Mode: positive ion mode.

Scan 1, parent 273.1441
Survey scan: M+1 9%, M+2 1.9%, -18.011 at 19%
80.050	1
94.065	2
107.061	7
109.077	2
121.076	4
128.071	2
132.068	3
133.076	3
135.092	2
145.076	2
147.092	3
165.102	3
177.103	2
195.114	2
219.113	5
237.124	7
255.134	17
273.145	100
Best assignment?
Likely formula C12H20N2O5 ([M+H]+, ion C12H21N2O5+). Elutes at 7.2 min.
Fragment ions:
- 80.050 C5H6N+
- 94.065 C6H8N+
- 107.061 C6H7N2+
- 109.077 C6H9N2+
- 121.076 C7H9N2+
- 128.071 C6H10NO2+
- 132.068 C8H8N2+•
- 133.076 C8H9N2+
- 135.092 C8H11N2+
- 145.076 C9H9N2+
- 147.092 C9H11N2+
- 165.102 C9H13N2O+
- 177.103 C10H13N2O+ (loss of C2H8O4)
- 195.114 C10H15N2O2+ (loss of C2H6O3)
- 219.113 C12H15N2O2+ (loss of 3 H2O)
- 237.124 C12H17N2O3+ (loss of 2 H2O)
- 255.134 C12H19N2O4+ (loss of H2O)
- 273.145 C12H21N2O5+ precursor
Possible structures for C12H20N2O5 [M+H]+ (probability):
- 4-[5-(3,4-dihydroxybutyl)pyrazin-2-yl]butane-1,2,3-triol, OCC(O)CCc1cnc(CC(O)C(O)CO)cn1 (0.16)
- 4-[5-(2,3-dihydroxybutyl)pyrazin-2-yl]butane-1,2,3-triol, CC(O)C(O)Cc1cnc(CC(O)C(O)CO)cn1 (0.04)
- something else (0.80)

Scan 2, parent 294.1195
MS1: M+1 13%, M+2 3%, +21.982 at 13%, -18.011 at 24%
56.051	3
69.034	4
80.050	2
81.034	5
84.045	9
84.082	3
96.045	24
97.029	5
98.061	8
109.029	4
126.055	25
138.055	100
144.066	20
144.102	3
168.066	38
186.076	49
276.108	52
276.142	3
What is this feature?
Neutral formula C11H19NO8 ([M+H]+); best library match N-Acetylmuramic Acid, SMILES CC(=O)NC1C(O)OC(CO)C(O)C1OC(C)C(=O)O. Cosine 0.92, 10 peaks. Elutes at 7.5 min.
Fragment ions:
- 80.050 C5H6N+
- 81.034 C5H5O+
- 84.045 C4H6NO+
- 96.045 C5H6NO+
- 98.061 C5H8NO+
- 126.055 C6H8NO2+
- 138.055 C7H8NO2+
- 144.066 C6H10NO3+
- 168.066 C8H10NO3+
- 186.076 C8H12NO4+
- 276.108 C11H18NO7+ (loss of H2O)

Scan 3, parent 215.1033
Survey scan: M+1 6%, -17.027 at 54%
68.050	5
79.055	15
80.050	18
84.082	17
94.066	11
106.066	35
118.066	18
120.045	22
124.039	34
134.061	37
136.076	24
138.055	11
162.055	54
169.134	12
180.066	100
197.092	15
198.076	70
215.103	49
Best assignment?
Ion formula C9H15N2O4+; adduct and structure open. Elutes at 8.0 min.
Fragment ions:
- 68.050 C4H6N+
- 79.055 C6H7+
- 80.050 C5H6N+
- 84.082 C5H10N+
- 94.066 C6H8N+
- 106.066 C7H8N+
- 118.066 C8H8N+ (loss of CH7NO4)
- 120.045 C7H6NO+ (loss of C2H9NO3)
- 124.039 C6H6NO2+ (loss of C3H9NO2)
- 134.061 C8H8NO+ (loss of CH7NO3)
- 136.076 C8H10NO+ (loss of CH5NO3)
- 138.055 C7H8NO2+ (loss of C2H7NO2)
- 162.055 C9H8NO2+ (loss of 2 H2O + NH3)
- 180.066 C9H10NO3+ (loss of H2O + NH3)
- 197.092 C9H13N2O3+ (loss of H2O)
- 198.076 C9H12NO4+ (loss of NH3)
- 215.103 C9H15N2O4+ precursor

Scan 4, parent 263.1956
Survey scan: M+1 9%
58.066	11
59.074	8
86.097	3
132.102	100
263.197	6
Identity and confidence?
Ion formula C12H27N2O4+; adduct and structure open. Elutes at 7.6 min.
Fragment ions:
- 58.066 C3H8N+
- 132.102 C6H14NO2+
- 263.197 C12H27N2O4+ precursor

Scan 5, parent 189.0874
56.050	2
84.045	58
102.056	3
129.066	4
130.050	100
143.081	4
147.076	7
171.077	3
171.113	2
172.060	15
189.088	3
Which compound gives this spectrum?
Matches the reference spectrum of Aceglutamide. Formula C7H12N2O4, ion [M+H]+, structure C(CCC(N)=O)(NC(C)=O)C(=O)O. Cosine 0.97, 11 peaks. Elutes at 8.0 min.
Fragment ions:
- 84.045 C4H6NO+
- 102.056 C4H8NO2+ (loss of C3H5NO2)
- 129.066 C5H9N2O2+ (loss of C2H4O2)
- 130.050 C5H8NO3+ (loss of C2H5NO)
- 143.081 C6H11N2O2+ (loss of CH2O2)
- 147.076 C5H11N2O3+ (loss of C2H2O)
- 171.077 C7H11N2O3+ (loss of H2O)
- 172.060 C7H10NO4+ (loss of NH3)
- 189.088 C7H13N2O4+ precursor

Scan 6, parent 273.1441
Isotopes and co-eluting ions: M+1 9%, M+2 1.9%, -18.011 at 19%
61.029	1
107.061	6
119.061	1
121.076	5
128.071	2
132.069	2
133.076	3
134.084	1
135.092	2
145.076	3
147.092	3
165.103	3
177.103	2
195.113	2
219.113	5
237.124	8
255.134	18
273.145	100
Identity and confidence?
Likely formula C12H20N2O5 ([M+H]+, ion C12H21N2O5+). Elutes at 7.2 min.
Fragment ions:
- 61.029 C2H5O2+
- 107.061 C6H7N2+
- 119.061 C7H7N2+
- 121.076 C7H9N2+
- 128.071 C6H10NO2+
- 132.069 C8H8N2+•
- 133.076 C8H9N2+
- 135.092 C8H11N2+
- 145.076 C9H9N2+
- 147.092 C9H11N2+
- 165.103 C9H13N2O+
- 177.103 C10H13N2O+ (loss of C2H8O4)
- 195.113 C10H15N2O2+ (loss of C2H6O3)
- 219.113 C12H15N2O2+ (loss of 3 H2O)
- 237.124 C12H17N2O3+ (loss of 2 H2O)
- 255.134 C12H19N2O4+ (loss of H2O)
- 273.145 C12H21N2O5+ precursor
Possible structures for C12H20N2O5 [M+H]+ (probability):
- 4-[5-(3,4-dihydroxybutyl)pyrazin-2-yl]butane-1,2,3-triol, OCC(O)CCc1cnc(CC(O)C(O)CO)cn1 (0.16)
- 4-[5-(2,3-dihydroxybutyl)pyrazin-2-yl]butane-1,2,3-triol, CC(O)C(O)Cc1cnc(CC(O)C(O)CO)cn1 (0.04)
- something else (0.80)

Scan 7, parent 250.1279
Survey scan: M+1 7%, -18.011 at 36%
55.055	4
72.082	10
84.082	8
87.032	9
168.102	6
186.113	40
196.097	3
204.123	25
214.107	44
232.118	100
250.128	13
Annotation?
Likely formula C10H19NO6 ([M+H]+, ion C10H20NO6+). Class: Carboxylic acids and derivatives. Elutes at 7.0 min.
Fragment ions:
- 55.055 C4H7+
- 72.082 C4H10N+
- 84.082 C5H10N+
- 168.102 C9H14NO2+ (loss of CH6O4)
- 186.113 C9H16NO3+ (loss of CH2O2 + H2O)
- 204.123 C9H18NO4+ (loss of CH2O2)
- 214.107 C10H16NO4+ (loss of 2 H2O)
- 232.118 C10H18NO5+ (loss of H2O)
- 250.128 C10H20NO6+ precursor
Possible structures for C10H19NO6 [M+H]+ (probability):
- CC(C)C(NCC1(O)OCC(O)C1O)C(=O)O (in silico) (0.14)
- CC(C)C(NCC(=O)C(O)C(O)CO)C(=O)O (0.13)
- O=C(O)CCCCNCC1(O)OCC(O)C1O (0.04)
- something else (0.69)

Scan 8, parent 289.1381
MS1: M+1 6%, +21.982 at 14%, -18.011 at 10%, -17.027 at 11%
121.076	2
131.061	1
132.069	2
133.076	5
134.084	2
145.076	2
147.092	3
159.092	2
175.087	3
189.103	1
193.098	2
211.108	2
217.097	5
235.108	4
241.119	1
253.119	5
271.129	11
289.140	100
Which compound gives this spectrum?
Likely formula C12H20N2O6 ([M+H]+, ion C12H21N2O6+). Elutes at 8.1 min.
Fragment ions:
- 121.076 C7H9N2+
- 131.061 C8H7N2+
- 132.069 C8H8N2+•
- 133.076 C8H9N2+
- 134.084 C8H10N2+•
- 145.076 C9H9N2+
- 147.092 C9H11N2+
- 159.092 C10H11N2+
- 175.087 C10H11N2O+
- 189.103 C11H13N2O+
- 193.098 C10H13N2O2+ (loss of C2H8O4)
- 211.108 C10H15N2O3+ (loss of C2H6O3)
- 217.097 C12H13N2O2+ (loss of H8O4)
- 235.108 C12H15N2O3+ (loss of 3 H2O)
- 241.119 C11H17N2O4+ (loss of CH4O2)
- 253.119 C12H17N2O4+ (loss of 2 H2O)
- 271.129 C12H19N2O5+ (loss of H2O)
- 289.140 C12H21N2O6+ precursor
Possible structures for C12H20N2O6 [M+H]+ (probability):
- 4-[6-(2,3,4-trihydroxybutyl)pyrazin-2-yl]butane-1,2,3-triol, OCC(O)C(O)Cc1cncc(CC(O)C(O)CO)n1 (0.15)
- 4-[5-(2,3,4-trihydroxybutyl)pyrazin-2-yl]butane-1,2,3-triol, OCC(O)C(O)Cc1cnc(CC(O)C(O)CO)cn1 (in silico) (0.08)
- OCC(O)CC(O)c1cnc(CC(O)C(O)CO)cn1 (0.05)
- 1-[5-(3,4-dihydroxybutyl)pyrazin-2-yl]butane-1,2,3,4-tetrol, OCC(O)CCc1cnc(C(O)C(O)C(O)CO)cn1 (0.04)
- something else (0.68)

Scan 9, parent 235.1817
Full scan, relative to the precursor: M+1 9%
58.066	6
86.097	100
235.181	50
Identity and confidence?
Likely formula C14H22N2O ([M+H]+, ion C14H23N2O+). Elutes at 7.9 min.
Fragment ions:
- 58.066 C3H8N+
- 86.097 C5H12N+
- 235.181 C14H23N2O+ precursor

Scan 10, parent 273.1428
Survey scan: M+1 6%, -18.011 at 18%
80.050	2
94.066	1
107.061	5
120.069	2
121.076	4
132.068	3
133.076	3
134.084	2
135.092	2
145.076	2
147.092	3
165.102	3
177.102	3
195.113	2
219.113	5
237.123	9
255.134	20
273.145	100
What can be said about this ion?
Likely formula C12H20N2O5 ([M+H]+, ion C12H21N2O5+). Elutes at 7.1 min.
Fragment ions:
- 80.050 C5H6N+
- 94.066 C6H8N+
- 107.061 C6H7N2+
- 121.076 C7H9N2+
- 132.068 C8H8N2+•
- 133.076 C8H9N2+
- 135.092 C8H11N2+
- 145.076 C9H9N2+
- 147.092 C9H11N2+
- 165.102 C9H13N2O+
- 177.102 C10H13N2O+ (loss of C2H8O4)
- 195.113 C10H15N2O2+ (loss of C2H6O3)
- 219.113 C12H15N2O2+ (loss of 3 H2O)
- 237.123 C12H17N2O3+ (loss of 2 H2O)
- 255.134 C12H19N2O4+ (loss of H2O)
- 273.145 C12H21N2O5+ precursor
Possible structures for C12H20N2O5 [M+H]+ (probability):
- 4-[5-(3,4-dihydroxybutyl)pyrazin-2-yl]butane-1,2,3-triol, OCC(O)CCc1cnc(CC(O)C(O)CO)cn1 (0.16)
- 4-[5-(2,3-dihydroxybutyl)pyrazin-2-yl]butane-1,2,3-triol, CC(O)C(O)Cc1cnc(CC(O)C(O)CO)cn1 (0.04)
- something else (0.80)

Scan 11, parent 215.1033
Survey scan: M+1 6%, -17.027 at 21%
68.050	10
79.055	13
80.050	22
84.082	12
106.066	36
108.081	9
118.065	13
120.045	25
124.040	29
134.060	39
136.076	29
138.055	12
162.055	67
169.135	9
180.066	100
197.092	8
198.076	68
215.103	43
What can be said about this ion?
Ion formula C9H15N2O4+; adduct and structure open. Elutes at 8.0 min.
Fragment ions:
- 68.050 C4H6N+
- 79.055 C6H7+
- 80.050 C5H6N+
- 84.082 C5H10N+
- 106.066 C7H8N+
- 108.081 C7H10N+
- 118.065 C8H8N+ (loss of CH7NO4)
- 120.045 C7H6NO+ (loss of C2H9NO3)
- 124.040 C6H6NO2+ (loss of C3H9NO2)
- 134.060 C8H8NO+ (loss of CH7NO3)
- 136.076 C8H10NO+ (loss of CH5NO3)
- 138.055 C7H8NO2+ (loss of C2H7NO2)
- 162.055 C9H8NO2+ (loss of 2 H2O + NH3)
- 180.066 C9H10NO3+ (loss of H2O + NH3)
- 197.092 C9H13N2O3+ (loss of H2O)
- 198.076 C9H12NO4+ (loss of NH3)
- 215.103 C9H15N2O4+ precursor

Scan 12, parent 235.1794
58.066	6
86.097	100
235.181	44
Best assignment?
Likely formula C14H22N2O ([M+H]+, ion C14H23N2O+). Elutes at 8.0 min.
Fragment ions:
- 58.066 C3H8N+
- 86.097 C5H12N+
- 235.181 C14H23N2O+ precursor

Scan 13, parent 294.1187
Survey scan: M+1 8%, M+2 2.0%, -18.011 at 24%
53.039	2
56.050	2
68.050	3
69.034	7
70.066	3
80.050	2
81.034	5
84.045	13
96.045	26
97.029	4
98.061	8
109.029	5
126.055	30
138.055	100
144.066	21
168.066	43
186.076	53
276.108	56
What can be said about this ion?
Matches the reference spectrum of N-Acetylmuramic Acid. Formula C11H19NO8, ion [M+H]+, structure CC(=O)NC1C(O)OC(CO)C(O)C1OC(C)C(=O)O. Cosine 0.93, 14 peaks. Elutes at 7.6 min.
Fragment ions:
- 80.050 C5H6N+
- 81.034 C5H5O+
- 84.045 C4H6NO+
- 96.045 C5H6NO+
- 97.029 C5H5O2+
- 98.061 C5H8NO+
- 109.029 C6H5O2+
- 126.055 C6H8NO2+
- 138.055 C7H8NO2+
- 144.066 C6H10NO3+
- 168.066 C8H10NO3+
- 186.076 C8H12NO4+
- 276.108 C11H18NO7+ (loss of H2O)

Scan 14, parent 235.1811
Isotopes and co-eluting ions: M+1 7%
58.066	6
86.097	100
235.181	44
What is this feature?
Likely formula C14H22N2O ([M+H]+, ion C14H23N2O+). Elutes at 7.7 min.
Fragment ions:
- 58.066 C3H8N+
- 86.097 C5H12N+
- 235.181 C14H23N2O+ precursor

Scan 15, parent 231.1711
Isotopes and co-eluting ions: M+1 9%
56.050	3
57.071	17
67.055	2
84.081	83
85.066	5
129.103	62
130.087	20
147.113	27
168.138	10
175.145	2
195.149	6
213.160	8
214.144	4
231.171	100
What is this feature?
Likely formula C11H22N2O3 ([M+H]+, ion C11H23N2O3+). Elutes at 8.1 min.
Fragment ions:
- 57.071 C4H9+
- 84.081 C5H10N+
- 85.066 C5H9O+
- 129.103 C6H13N2O+
- 130.087 C6H12NO2+
- 147.113 C6H15N2O2+ (loss of C5H8O)
- 168.138 C10H18NO+ (loss of CH5NO2)
- 195.149 C11H19N2O+ (loss of 2 H2O)
- 213.160 C11H21N2O2+ (loss of H2O)
- 214.144 C11H20NO3+ (loss of NH3)
- 231.171 C11H23N2O3+ precursor
Possible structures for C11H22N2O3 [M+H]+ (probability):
- 6-amino-2-(3-methylbutanoylamino)hexanoic acid, CC(C)CC(=O)NC(CCCCN)C(=O)O (0.12)
- Lys-C5:0, CCCCC(=O)NC(CCCCN)C(=O)O (in silico) (0.12)
- 2-amino-6-(pentanoylamino)hexanoic acid, CCCCC(=O)NCCCCC(N)C(=O)O (in silico) (0.03)
- something else (0.73)

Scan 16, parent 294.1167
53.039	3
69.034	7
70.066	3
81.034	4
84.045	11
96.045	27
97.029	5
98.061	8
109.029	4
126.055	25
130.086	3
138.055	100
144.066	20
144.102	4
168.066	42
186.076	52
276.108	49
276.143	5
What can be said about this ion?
Putatively N-Acetylmuramic Acid (C11H19NO8, [M+H]+): C1(O)OC(CO)C(O)C(OC(C)C(=O)O)C1NC(C)=O. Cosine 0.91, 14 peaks. Elutes at 7.5 min.
Fragment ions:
- 81.034 C5H5O+
- 84.045 C4H6NO+
- 96.045 C5H6NO+
- 97.029 C5H5O2+
- 98.061 C5H8NO+
- 109.029 C6H5O2+
- 126.055 C6H8NO2+
- 138.055 C7H8NO2+
- 144.066 C6H10NO3+
- 168.066 C8H10NO3+
- 186.076 C8H12NO4+
- 276.108 C11H18NO7+ (loss of H2O)

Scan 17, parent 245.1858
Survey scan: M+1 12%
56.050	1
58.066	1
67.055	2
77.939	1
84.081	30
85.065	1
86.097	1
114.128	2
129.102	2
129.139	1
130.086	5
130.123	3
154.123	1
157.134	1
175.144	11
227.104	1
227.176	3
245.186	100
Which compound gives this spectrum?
Likely formula C12H24N2O3 ([M+H]+, ion C12H25N2O3+). Elutes at 7.2 min.
Fragment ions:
- 67.055 C5H7+
- 84.081 C5H10N+
- 114.128 C7H16N+
- 129.102 C6H13N2O+
- 130.086 C6H12NO2+
- 130.123 C7H16NO+
- 175.144 C8H19N2O2+ (loss of C4H6O)
- 227.176 C12H23N2O2+ (loss of H2O)
- 245.186 C12H25N2O3+ precursor
Possible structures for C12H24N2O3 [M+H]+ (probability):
- CCCC(=O)NC(CCCCN(C)C)C(=O)O (in silico) (0.14)
- 6-amino-2-(hexanoylamino)hexanoic acid, CCCCCC(=O)NC(CCCCN)C(=O)O (0.06)
- something else (0.80)

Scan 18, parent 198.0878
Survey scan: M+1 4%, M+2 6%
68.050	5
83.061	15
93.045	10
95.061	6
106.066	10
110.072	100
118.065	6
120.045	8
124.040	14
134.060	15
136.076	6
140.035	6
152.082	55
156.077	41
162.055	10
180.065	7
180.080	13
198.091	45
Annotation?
[M+H]+ of C8H11N3O3. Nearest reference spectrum N-Acetylhistidine, CC(=O)NC(Cc1cnc[nH]1)C(=O)O; the fit is partial, so an isomer is as likely. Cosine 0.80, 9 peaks. Elutes at 7.6 min.
Fragment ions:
- 68.050 C4H6N+
- 83.061 C4H7N2+
- 93.045 C5H5N2+
- 95.061 C5H7N2+
- 110.072 C5H8N3+ (loss of C3H4O3)
- 152.082 C7H10N3O+ (loss of CH2O2)
- 156.077 C6H10N3O2+ (loss of C2H2O)

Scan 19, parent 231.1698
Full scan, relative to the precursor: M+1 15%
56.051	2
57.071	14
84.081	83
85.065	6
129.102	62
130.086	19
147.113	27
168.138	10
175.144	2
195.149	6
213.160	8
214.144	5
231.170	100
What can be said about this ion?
Likely formula C11H22N2O3 ([M+H]+, ion C11H23N2O3+). Class: Carboxylic acids and derivatives. Elutes at 8.0 min.
Fragment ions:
- 57.071 C4H9+
- 84.081 C5H10N+
- 85.065 C5H9O+
- 129.102 C6H13N2O+
- 130.086 C6H12NO2+
- 147.113 C6H15N2O2+ (loss of C5H8O)
- 168.138 C10H18NO+ (loss of CH5NO2)
- 195.149 C11H19N2O+ (loss of 2 H2O)
- 213.160 C11H21N2O2+ (loss of H2O)
- 214.144 C11H20NO3+ (loss of NH3)
- 231.170 C11H23N2O3+ precursor
Possible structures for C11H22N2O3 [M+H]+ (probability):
- 6-amino-2-(3-methylbutanoylamino)hexanoic acid, CC(C)CC(=O)NC(CCCCN)C(=O)O (0.12)
- Lys-C5:0, CCCCC(=O)NC(CCCCN)C(=O)O (in silico) (0.12)
- 2-amino-6-(pentanoylamino)hexanoic acid, CCCCC(=O)NCCCCC(N)C(=O)O (in silico) (0.03)
- something else (0.73)

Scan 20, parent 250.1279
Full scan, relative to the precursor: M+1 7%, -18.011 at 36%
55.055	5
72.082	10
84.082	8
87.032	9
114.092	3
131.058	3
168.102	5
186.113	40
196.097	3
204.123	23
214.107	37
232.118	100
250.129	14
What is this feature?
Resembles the [M+H]+ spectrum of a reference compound (CC(C)CC(NC(C=O)C(O)C(O)C(O)CO)C(=O)O, m/z 294.1547); the precursor differs by -C2H4O. Ion C10H20NO6+, neutral C10H19NO6. Treat the relationship as a lead only. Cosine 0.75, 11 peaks. Elutes at 7.0 min.
Fragment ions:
- 84.082 C5H10N+
- 114.092 C6H12NO+
- 168.102 C9H14NO2+ (loss of CH6O4)
- 186.113 C9H16NO3+ (loss of CH2O2 + H2O)
- 196.097 C10H14NO3+ (loss of 3 H2O)
- 204.123 C9H18NO4+ (loss of CH2O2)
- 214.107 C10H16NO4+ (loss of 2 H2O)
- 232.118 C10H18NO5+ (loss of H2O)
- 250.129 C10H20NO6+ precursor

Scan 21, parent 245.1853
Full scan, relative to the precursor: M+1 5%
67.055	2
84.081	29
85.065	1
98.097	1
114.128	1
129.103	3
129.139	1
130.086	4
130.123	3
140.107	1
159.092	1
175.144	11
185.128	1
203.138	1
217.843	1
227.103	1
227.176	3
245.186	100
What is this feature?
Likely formula C12H24N2O3 ([M+H]+, ion C12H25N2O3+). Elutes at 7.0 min.
Fragment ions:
- 67.055 C5H7+
- 84.081 C5H10N+
- 114.128 C7H16N+
- 129.103 C6H13N2O+
- 130.086 C6H12NO2+
- 130.123 C7H16NO+
- 140.107 C8H14NO+
- 175.144 C8H19N2O2+ (loss of C4H6O)
- 227.176 C12H23N2O2+ (loss of H2O)
- 245.186 C12H25N2O3+ precursor
Possible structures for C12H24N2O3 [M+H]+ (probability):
- CCCC(=O)NC(CCCCN(C)C)C(=O)O (in silico) (0.14)
- 6-amino-2-(hexanoylamino)hexanoic acid, CCCCCC(=O)NC(CCCCN)C(=O)O (0.06)
- something else (0.80)

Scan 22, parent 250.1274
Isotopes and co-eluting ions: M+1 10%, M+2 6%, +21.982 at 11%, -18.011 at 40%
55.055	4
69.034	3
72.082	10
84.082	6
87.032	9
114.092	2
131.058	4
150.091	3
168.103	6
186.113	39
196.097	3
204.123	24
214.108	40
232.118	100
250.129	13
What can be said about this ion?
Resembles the [M+H]+ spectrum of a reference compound (CC(C)CC(NC(C=O)C(O)C(O)C(O)CO)C(=O)O, m/z 294.1547); the precursor differs by -C2H4O. Ion C10H20NO6+, neutral C10H19NO6. Treat the relationship as a lead only. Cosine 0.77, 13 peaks. Elutes at 7.0 min.
Fragment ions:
- 84.082 C5H10N+
- 114.092 C6H12NO+
- 150.091 C9H12NO+
- 168.103 C9H14NO2+ (loss of CH6O4)
- 186.113 C9H16NO3+ (loss of CH2O2 + H2O)
- 196.097 C10H14NO3+ (loss of 3 H2O)
- 204.123 C9H18NO4+ (loss of CH2O2)
- 214.108 C10H16NO4+ (loss of 2 H2O)
- 232.118 C10H18NO5+ (loss of H2O)
- 250.129 C10H20NO6+ precursor

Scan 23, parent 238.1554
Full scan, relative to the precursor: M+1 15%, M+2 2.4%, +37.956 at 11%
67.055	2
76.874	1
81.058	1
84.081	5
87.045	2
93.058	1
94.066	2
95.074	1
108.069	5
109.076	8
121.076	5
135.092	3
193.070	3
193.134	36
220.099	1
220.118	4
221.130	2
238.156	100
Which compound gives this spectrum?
Ion formula C12H20N3O2+; adduct and structure open. Class: Carboxylic acids and derivatives. Elutes at 7.4 min.
Fragment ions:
- 67.055 C5H7+
- 84.081 C5H10N+
- 87.045 C4H7O2+
- 94.066 C6H8N+
- 108.069 C6H8N2+•
- 109.076 C6H9N2+
- 121.076 C7H9N2+
- 135.092 C8H11N2+
- 193.134 C11H17N2O+ (loss of CH3NO)
- 221.130 C12H17N2O2+ (loss of NH3)
- 238.156 C12H20N3O2+ precursor

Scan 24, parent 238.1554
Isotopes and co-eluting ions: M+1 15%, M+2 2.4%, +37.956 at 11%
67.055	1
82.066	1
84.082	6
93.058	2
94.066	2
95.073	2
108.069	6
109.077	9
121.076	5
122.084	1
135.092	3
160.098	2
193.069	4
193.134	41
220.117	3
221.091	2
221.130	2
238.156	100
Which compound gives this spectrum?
Ion formula C12H20N3O2+; adduct and structure open. Class: Carboxylic acids and derivatives. Elutes at 7.4 min.
Fragment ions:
- 84.082 C5H10N+
- 94.066 C6H8N+
- 108.069 C6H8N2+•
- 109.077 C6H9N2+
- 121.076 C7H9N2+
- 135.092 C8H11N2+
- 193.134 C11H17N2O+ (loss of CH3NO)
- 221.130 C12H17N2O2+ (loss of NH3)
- 238.156 C12H20N3O2+ precursor

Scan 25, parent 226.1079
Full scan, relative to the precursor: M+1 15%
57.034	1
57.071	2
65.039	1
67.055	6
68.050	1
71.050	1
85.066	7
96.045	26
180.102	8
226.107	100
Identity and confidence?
Ion formula C11H16NO4+; adduct and structure open. Elutes at 7.7 min.
Fragment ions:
- 57.071 C4H9+
- 67.055 C5H7+
- 85.066 C5H9O+
- 96.045 C5H6NO+
- 180.102 C10H14NO2+ (loss of CH2O2)
- 226.107 C11H16NO4+ precursor
Possible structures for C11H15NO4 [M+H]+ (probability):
- O=C(O)C1CCCN1Cc1ccc(CO)o1 (0.11)
- something else (0.89)

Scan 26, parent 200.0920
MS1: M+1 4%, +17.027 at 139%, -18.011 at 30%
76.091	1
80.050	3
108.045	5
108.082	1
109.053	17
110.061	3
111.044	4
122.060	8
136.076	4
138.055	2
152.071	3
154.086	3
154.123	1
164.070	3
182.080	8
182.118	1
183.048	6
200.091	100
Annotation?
Likely formula C9H13NO4 ([M+H]+, ion C9H14NO4+). Elutes at 7.3 min.
Fragment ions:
- 80.050 C5H6N+
- 108.045 C6H6NO+ (loss of C3H8O3)
- 108.082 C7H10N+ (loss of C2H4O4)
- 109.053 C6H7NO+•
- 110.061 C6H8NO+ (loss of C3H6O3)
- 111.044 C6H7O2+ (loss of C3H7NO2)
- 122.060 C7H8NO+ (loss of C2H6O3)
- 136.076 C8H10NO+ (loss of CH2O2 + H2O)
- 138.055 C7H8NO2+ (loss of C2H6O2)
- 152.071 C8H10NO2+ (loss of CH4O2)
- 154.086 C8H12NO2+ (loss of CH2O2)
- 164.070 C9H10NO2+ (loss of 2 H2O)
- 182.080 C9H12NO3+ (loss of H2O)
- 200.091 C9H14NO4+ precursor

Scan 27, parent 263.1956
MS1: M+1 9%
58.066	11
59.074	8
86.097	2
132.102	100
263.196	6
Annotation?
Ion formula C12H27N2O4+; adduct and structure open. Elutes at 7.6 min.
Fragment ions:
- 58.066 C3H8N+
- 132.102 C6H14NO2+
- 263.196 C12H27N2O4+ precursor

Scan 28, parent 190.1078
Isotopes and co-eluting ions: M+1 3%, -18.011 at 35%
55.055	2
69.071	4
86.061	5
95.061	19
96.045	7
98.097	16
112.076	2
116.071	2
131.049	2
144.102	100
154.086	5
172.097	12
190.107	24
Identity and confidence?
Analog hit: a known compound | CCC(NC(C(=O)O)C(C)O)C(=O)O | [M+H]+ | delta -15.9949 | -O. That gives C8H15NO4 ([M+H]+). The scaffold is a hypothesis. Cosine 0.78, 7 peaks. Elutes at 7.4 min.
Fragment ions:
- 86.061 C4H8NO+
- 98.097 C6H12N+ (loss of C2H4O4)
- 116.071 C5H10NO2+ (loss of C3H6O2)
- 144.102 C7H14NO2+ (loss of CH2O2)
- 154.086 C8H12NO2+ (loss of 2 H2O)
- 172.097 C8H14NO3+ (loss of H2O)
- 190.107 C8H16NO4+ precursor

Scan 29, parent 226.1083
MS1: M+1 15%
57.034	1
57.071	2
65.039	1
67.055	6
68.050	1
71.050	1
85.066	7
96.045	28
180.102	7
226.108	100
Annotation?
Ion formula C11H16NO4+; adduct and structure open. Elutes at 7.8 min.
Fragment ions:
- 57.071 C4H9+
- 67.055 C5H7+
- 85.066 C5H9O+
- 96.045 C5H6NO+
- 180.102 C10H14NO2+ (loss of CH2O2)
- 226.108 C11H16NO4+ precursor
Possible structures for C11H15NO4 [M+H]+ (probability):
- O=C(O)C1CCCN1Cc1ccc(CO)o1 (0.11)
- something else (0.89)

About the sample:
Organism: Homo sapiens
Mass spectrometer: Thermo Q Exactive HF hybrid Orbitrap
Material: feces
Clinical group: not peanut allergic (tolerant)
This injection: chromatography: HILIC; SeQuant ZIC-pHILIC (150 x 2.1 mm,5um); allergic infant: Tolerant 8 yrs
Project: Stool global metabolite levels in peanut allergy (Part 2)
